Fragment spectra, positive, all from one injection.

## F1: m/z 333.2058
285.1853/100.0 (C19H25O2+ loss of CH4O2)
241.1592/42.1 (C17H21O+ loss of C3H8O3)
121.0645/34.3 (C8H9O+)
119.0849/30.9 (C9H11+)
286.1897/27.9
171.1160/24.5 (C13H15+)
267.1745/19.0 (C19H23O+ loss of CH6O3)
227.1438/17.7
123.0802/15.6
197.1330/14.6 (C15H17+)
-> Likely formula C20H28O4 ([M+H]+, ion C20H29O4+). (p = 0.90). Retention time: 3.9 min.

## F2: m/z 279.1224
261.1129/100.0 (C15H17O4+ loss of H2O)
175.0392/55.6 (C10H7O3+)
201.0472/35.4
187.0378/26.0
219.0579/25.6
243.1002/24.2 (C15H15O3+ loss of 2 H2O)
262.1142/20.7
191.0329/16.9 (C10H7O4+ loss of C5H12O)
176.0423/11.1
189.0547/9.8 (C11H9O3+ loss of C4H10O2)
-> Likely formula C15H18O5 ([M+H]+, ion C15H19O5+). (p = 0.94). Retention time: 4.1 min.

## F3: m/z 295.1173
259.0947/100.0 (C15H15O4+ loss of 2 H2O)
277.1065/59.0 (C15H17O5+ loss of H2O)
179.0699/47.2 (C10H11O3+)
203.0327/34.6
161.0596/30.3 (C10H9O2+)
177.0557/28.4
233.1168/19.6 (C14H17O3+ loss of CH2O3)
241.0873/19.4
173.0252/16.7
187.0383/15.0
-> The ion is C15H19O6+. (p = 0.97). Retention time: 4.1 min.

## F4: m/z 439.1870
338.1392/100.0 (C20H20NO4+)
205.0733/89.7 (C11H11NO3+•)
165.0531/24.1
206.0799/22.4 (C11H12NO3+)
337.1314/21.1 (C23H17N2O+)
339.1416/18.4
218.0810/12.8 (C12H12NO3+)
204.0642/11.3 (C11H10NO3+)
280.1337/8.1 (C18H18NO2+)
373.1679/6.4
-> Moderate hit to Brasiliamide A, COc1cc(CC(=CNC(C)=O)N(CC(=O)Cc2ccccc2)C(C)=O)cc2c1OCO2; C24H26N2O6 as [M+H]+. The formula is firmer than the structure. Belongs to Organoheterocyclic compounds > Benzodioxoles. Retention time: 4.2 min.

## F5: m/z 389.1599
233.1168/100.0 (C14H17O3+)
139.0381/93.4 (C7H7O3+)
371.1492/87.4 (C21H23O6+ loss of H2O)
271.0616/72.9
353.1395/51.6
273.0758/43.2 (C15H13O5+)
113.0586/39.8 (C6H9O2+)
149.0218/35.5
211.0378/29.0 (C13H7O3+)
272.0643/28.6
-> The ion is C21H25O7+. (p = 0.91). Retention time: 4.2 min.

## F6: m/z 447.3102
287.2007/100.0 (C19H27O2+)
269.1898/57.5 (C19H25O+)
429.3010/50.8 (C27H41O4+ loss of H2O)
299.2379/37.9 (C21H31O+)
113.0591/32.0 (C6H9O2+)
189.1632/29.9 (C14H21+)
371.2581/27.1 (C24H35O3+ loss of C3H8O2)
411.2892/22.4 (C27H39O3+ loss of 2 H2O)
288.2024/18.7
430.3029/16.3
-> The ion is C27H43O5+. Likely class: Steroids and steroid derivatives. (p = 1.00). Retention time: 4.2 min.

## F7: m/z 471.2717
232.0705/100.0 (C11H13NaO4+•)
261.1826/57.1 (C15H26NaO2+)
233.0771/41.7 (C11H14NaO4+)
471.2726/16.4 (C26H40NaO6+ (precursor))
262.1864/10.2
231.0631/9.5 (C11H12NaO4+)
439.2455/5.7 (C25H36NaO5+ loss of CH4O)
234.0803/5.1
201.0534/3.0
440.2500/1.8
-> Likely formula C26H40O6 ([M+Na]+, ion C26H40NaO6+). Likely class: Prenol lipids. (p = 0.98). Retention time: 4.3 min.
Structure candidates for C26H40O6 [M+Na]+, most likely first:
COC(=O)C1=C(C)C(C)(CC=C(C)CCC=C(C)CCC(O)C(C)(C)O)C(O)=C(C)C1=O 0.30
COC(=O)C1=C(C)C(C)(CC=C(C)CCC2C(C)(O)CCC(O)C2(C)C)C(=O)C(C)=C1O 0.13
COc1cc(C=CCO)cc(OC)c1OCC=C(C)CCC=C(C)CCC(O)C(C)(C)O (in silico) 0.06
something else 0.51

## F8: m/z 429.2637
227.1800/100.0 (C17H23+)
215.1788/91.9 (C16H23+)
187.1489/55.2
151.0393/50.9 (C8H7O3+)
145.1008/42.4 (C11H13+)
245.1897/41.6 (C17H25O+)
175.1474/34.7 (C13H19+)
171.1177/33.5
133.1002/32.9 (C10H13+)
159.1157/31.4 (C12H15+)
-> The ion is C26H37O5+. (p = 0.99). Retention time: 4.3 min.

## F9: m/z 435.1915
162.0546/100.0 (C9H8NO2+)
349.1195/46.8
173.0717/36.6
150.0539/25.9 (C8H8NO2+)
131.0483/22.7 (C9H7O+)
191.0805/21.1 (C10H11N2O2+)
146.0598/17.6 (C9H8NO+)
174.0541/12.9 (C10H8NO2+)
149.0470/9.5
179.0686/9.3
-> The ion is C25H27N2O5+. Likely class: Carboxylic acids and derivatives. (p = 0.92). Retention time: 4.4 min.

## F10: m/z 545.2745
241.1586/100.0 (C17H21O+)
294.2795/70.7
213.1646/70.1
393.2047/56.5 (C25H29O4+)
259.1700/53.6 (C17H23O2+)
223.1480/49.9 (C17H19+)
242.1651/48.5 (C17H22O+•)
151.0383/37.4 (C8H7O3+)
173.1328/34.3 (C13H17+)
375.1965/28.6
-> The ion is C30H41O9+. (p = 0.96). Retention time: 4.5 min.

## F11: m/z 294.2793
294.2799/100.0 (C19H36NO+ (precursor))
95.0847/30.1 (C7H11+)
264.2687/29.4 (C18H34N+ loss of CH2O)
81.0696/21.4 (C6H9+)
105.0699/20.3 (C8H9+)
109.1009/17.9 (C8H13+)
276.2687/15.4 (C19H34N+ loss of H2O)
91.0541/14.8 (C7H7+)
133.1010/14.1 (C10H13+)
93.0691/13.2 (C7H9+)
-> The ion is C19H36NO+. (p = 0.94). Retention time: 4.5 min.

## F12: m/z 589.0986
470.0631/100.0 (C26H14O9+•)
511.0663/84.9 (C28H15O10+ loss of C2H6O3)
441.0614/70.7 (C25H13O8+)
483.0713/50.8 (C27H15O9+)
469.0564/48.0
313.0345/46.6 (C16H9O7+)
231.0287/42.9 (C12H7O5+)
571.0876/41.5 (C30H19O12+ loss of H2O)
259.0598/38.0 (C14H11O5+)
247.0600/36.0 (C13H11O5+)
-> The ion is C30H21O13+. Likely class: Naphthopyrans. (p = 0.99). Retention time: 4.6 min.

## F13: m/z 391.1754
261.1123/100.0 (C15H17O4+)
262.1153/15.6
175.0388/15.4 (C10H7O3+)
243.1013/13.9 (C15H15O3+)
279.1235/12.8 (C15H19O5+)
233.1174/7.2 (C14H17O3+)
187.0381/6.1 (C11H7O3+)
271.1319/3.7
189.0550/3.5
373.1648/3.2
-> Likely formula C21H26O7 ([M+H]+, ion C21H27O7+). (p = 0.92). Retention time: 4.6 min.

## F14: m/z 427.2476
243.1745/100.0 (C17H23O+)
151.0384/80.1 (C8H7O3+)
215.1794/36.5 (C16H23+)
185.1317/34.3 (C14H17+)
225.1635/30.7 (C17H21+)
159.1162/23.7 (C12H15+)
169.0494/22.5 (C8H9O4+)
175.1484/21.5 (C13H19+)
244.1781/20.3
119.0853/16.8 (C9H11+)
-> The ion is C26H35O5+. (p = 0.99). Retention time: 4.6 min.

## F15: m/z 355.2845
95.0850/100.0 (C7H11+)
109.1008/99.4 (C8H13+)
81.0698/73.6 (C6H9+)
93.0693/57.9 (C7H9+)
133.1005/54.8 (C10H13+)
263.2376/54.4 (C18H31O+ loss of C3H8O3)
147.1162/53.2 (C11H15+)
119.0846/49.5 (C9H11+)
163.1474/47.1 (C12H19+)
107.0848/43.1 (C8H11+)
-> Likely formula C21H38O4 ([M+H]+, ion C21H39O4+). Likely class: Fatty Acyls. (p = 0.97). Retention time: 4.7 min.

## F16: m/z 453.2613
232.0705/100.0 (C11H13NaO4+•)
233.0766/28.7
453.2614/20.8 (C26H38NaO5+ (precursor))
231.0627/5.5 (C11H12NaO4+)
234.0798/2.9
123.0807/1.6
201.0491/1.4
209.0759/1.0
-> Likely formula C26H38O5 ([M+Na]+, ion C26H38NaO5+). Likely class: Prenol lipids. (p = 0.96). Retention time: 4.8 min.
Structure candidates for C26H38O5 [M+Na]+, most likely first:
COC(=O)C1=C(C)C(C)(CC=C(C)CCC=C(C)CCC2OC2(C)C)C(=O)C(C)=C1O 0.21
C=C1CCC(O)C(C)(C)C1CCC(C)=CCC1(C)C(=O)C(C)=C(O)C(C(=O)OC)=C1C 0.05
COc1cc(C=CCO)cc(OC)c1OCC=C(C)CCC=C(C)CCC1OC1(C)C (in silico) 0.03
something else 0.71

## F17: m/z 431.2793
179.0700/100.0 (C10H11O3+)
211.0959/51.5 (C11H15O4+)
135.1160/47.1 (C10H15+)
229.1953/32.0 (C17H25+)
133.1015/30.0 (C10H13+)
151.0385/27.0 (C8H7O3+)
119.0850/25.1 (C9H11+)
217.1224/16.8 (C14H17O2+)
147.1163/13.9 (C11H15+)
203.1792/13.4 (C15H23+)
-> The ion is C26H39O5+. (p = 0.94). Retention time: 5.0 min.

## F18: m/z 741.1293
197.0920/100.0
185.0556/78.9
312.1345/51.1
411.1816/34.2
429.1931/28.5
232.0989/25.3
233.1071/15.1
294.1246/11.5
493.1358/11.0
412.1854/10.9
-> C32H32N6O7S4, seen as [M+H]+. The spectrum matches Preussiadin A 130040, CN1C(=O)C23C(O)C4(C56c7ccccc7NC5N5C(=O)C7(CO)N(C)C(=O)C5(C6O)S7=S)c5ccccc5NC4N2C(=O)C1(C(C)C)S3=S (MSI level 2). Ambiguous: Leptosin C (CC(C)C12SSC3(C(=O)N1C)C(O)C1(C45c6ccccc6NC4N4C(=O)C6(CO)SSC4(C(=O)N6C)C5O)c4ccccc4NC1N3C2=O) fits too. Belongs to Organoheterocyclic compounds / Indoles and derivatives. Retention time: 5.0 min.

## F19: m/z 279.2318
95.0851/100.0 (C7H11+)
81.0699/98.9 (C6H9+)
109.1007/44.3 (C8H13+)
67.0546/40.1 (C5H7+)
261.1132/38.7
224.1289/38.3
93.0699/28.1 (C7H9+)
175.0387/27.0
107.0856/25.4 (C8H11+)
79.0540/24.8 (C6H7+)
-> The ion is C18H31O2+. Likely class: Fatty Acyls. (p = 1.00). Retention time: 5.0 min.

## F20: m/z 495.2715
232.0706/100.0 (C11H13NaO4+•)
233.0770/36.7 (C11H14NaO4+)
495.2721/16.6 (C28H40NaO6+ (precursor))
493.3140/12.4
231.0624/5.1 (C11H12NaO4+)
234.0800/4.9
435.2517/3.4
285.1836/1.9
201.0524/1.5
436.2566/1.5
-> Likely formula C28H40O6 ([M+Na]+, ion C28H40NaO6+). Likely class: Prenol lipids. (p = 0.96). Retention time: 5.2 min.

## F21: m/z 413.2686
229.1953/100.0 (C17H25+)
151.0383/71.9 (C8H7O3+)
133.1009/45.6 (C10H13+)
135.1172/33.4 (C10H15+)
381.2424/32.0 (C25H33O3+ loss of CH4O)
189.1633/31.0 (C14H21+)
159.1174/27.6
191.1067/26.9 (C12H15O2+)
145.1000/25.5 (C11H13+)
121.1012/25.4 (C9H13+)
-> The ion is C26H37O4+. (p = 0.98). Retention time: 5.3 min.

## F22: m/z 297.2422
183.1380/100.0 (C11H19O2+)
95.0852/36.9 (C7H11+)
109.1006/27.1 (C8H13+)
81.0689/23.4 (C6H9+)
121.0995/20.0
169.1583/18.0 (C11H21O+)
135.1151/17.6
147.1164/16.0 (C11H15+)
123.0797/14.7
97.1014/13.2 (C7H13+)
-> The ion is C18H33O3+. (p = 1.00). Retention time: 5.4 min.

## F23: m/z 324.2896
81.0693/100.0 (C6H9+)
95.0850/92.8 (C7H11+)
306.2794/88.9 (C20H36NO+ loss of H2O)
109.1016/68.8 (C8H13+)
91.0537/38.7 (C7H7+)
119.0859/34.4 (C9H11+)
107.0861/32.4 (C8H11+)
123.0788/25.9
307.2740/24.7
123.1170/24.6 (C9H15+)
-> The ion is C20H38NO2+. (p = 1.00). Retention time: 5.5 min.

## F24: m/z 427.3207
147.0804/100.0 (C10H11O+)
427.3192/65.8 (C28H43O3+ (precursor))
165.0901/53.6 (C10H13O2+)
159.1158/47.1 (C12H15+)
175.1111/46.4 (C12H15O+)
119.0852/38.5 (C9H11+)
285.1847/35.4 (C19H25O2+)
105.0708/35.2
409.3104/34.8 (C28H41O2+ loss of H2O)
133.1009/33.8 (C10H13+)
-> The ion is C28H43O3+. (p = 1.00). Retention time: 5.6 min.

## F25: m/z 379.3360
159.1167/100.0 (C12H15+)
145.1009/52.1 (C11H13+)
147.1167/33.0 (C11H15+)
149.1304/30.3
95.0855/29.6 (C7H11+)
133.1020/28.8
69.0703/27.8 (C5H9+)
199.1489/26.5
131.0859/24.9 (C10H11+)
93.0697/24.3 (C7H9+)
-> The ion is C28H43+. Likely class: Steroids and steroid derivatives. (p = 0.92). Retention time: 5.7 min.

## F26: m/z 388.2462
388.2466/100.0 (C21H35NNaO4+ (precursor))
276.1203/39.9 (C13H19NNaO4+)
176.1062/18.1 (C11H14NO+)
194.1177/15.9 (C11H16NO2+)
148.1114/9.3 (C10H14N+)
149.0971/7.7
121.1002/7.0 (C9H13+)
167.1065/6.4 (C10H15O2+)
216.0997/6.2 (C11H15NNaO2+)
212.1283/6.1 (C11H18NO3+)
-> The ion is C21H35NNaO4+. Another ion of the same compound would help confirm this. (p = 0.96). Retention time: 5.8 min.

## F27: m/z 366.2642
194.1177/100.0 (C11H16NO2+)
212.1283/91.5 (C11H18NO3+)
148.1114/84.4 (C10H14N+)
121.1005/76.0 (C9H13+)
176.1066/66.9 (C11H14NO+)
149.0949/59.5 (C10H13O+)
167.1073/49.4
166.1223/46.4 (C10H16NO+)
134.0951/23.0
111.0429/21.9 (C6H7O2+)
-> The ion is C21H36NO4+. (p = 0.98). Retention time: 5.8 min.

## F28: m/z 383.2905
194.1176/100.0 (C11H16NO2+)
212.1284/74.7 (C11H18NO3+)
148.1118/65.4 (C10H14N+)
167.1062/54.6 (C10H15O2+)
121.1010/52.0 (C9H13+)
176.1072/45.6 (C11H14NO+)
166.1244/30.2
149.0959/29.5 (C10H13O+)
123.0399/27.4 (C2H7N2O4+)
123.0799/25.3
-> Likely formula C21H35NO4 ([M+NH4]+, ion C21H39N2O4+). (p = 0.92). Retention time: 5.8 min.

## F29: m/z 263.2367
95.0846/100.0 (C7H11+)
81.0703/63.3 (C6H9+)
91.0539/49.3 (C7H7+)
133.1007/47.0 (C10H13+)
109.1004/46.3 (C8H13+)
105.0692/44.9 (C8H9+)
121.1001/38.9 (C9H13+)
93.0697/38.1 (C7H9+)
119.0851/35.3 (C9H11+)
263.2363/33.3 (C18H31O+ (precursor))
-> The ion is C18H31O+. Likely class: Fatty Acyls. (p = 1.00). Retention time: 6.0 min.

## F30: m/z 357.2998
135.1162/100.0 (C10H15+)
109.1016/72.5 (C8H13+)
121.1005/72.4 (C9H13+)
95.0848/59.2 (C7H11+)
265.2546/53.9
107.0850/50.7 (C8H11+)
149.1319/50.6 (C11H17+)
81.0693/49.4 (C6H9+)
339.2912/45.6
97.1004/37.4 (C7H13+)
-> Tentative: MG 18:1 (C21H40O4, [M+H]+). Double-bond position and branching are not determined. Belongs to monoacylglycerol. Retention time: 6.1 min.

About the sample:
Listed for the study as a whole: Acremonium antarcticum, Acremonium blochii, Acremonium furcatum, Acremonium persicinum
MS platform: impact HD
Preparation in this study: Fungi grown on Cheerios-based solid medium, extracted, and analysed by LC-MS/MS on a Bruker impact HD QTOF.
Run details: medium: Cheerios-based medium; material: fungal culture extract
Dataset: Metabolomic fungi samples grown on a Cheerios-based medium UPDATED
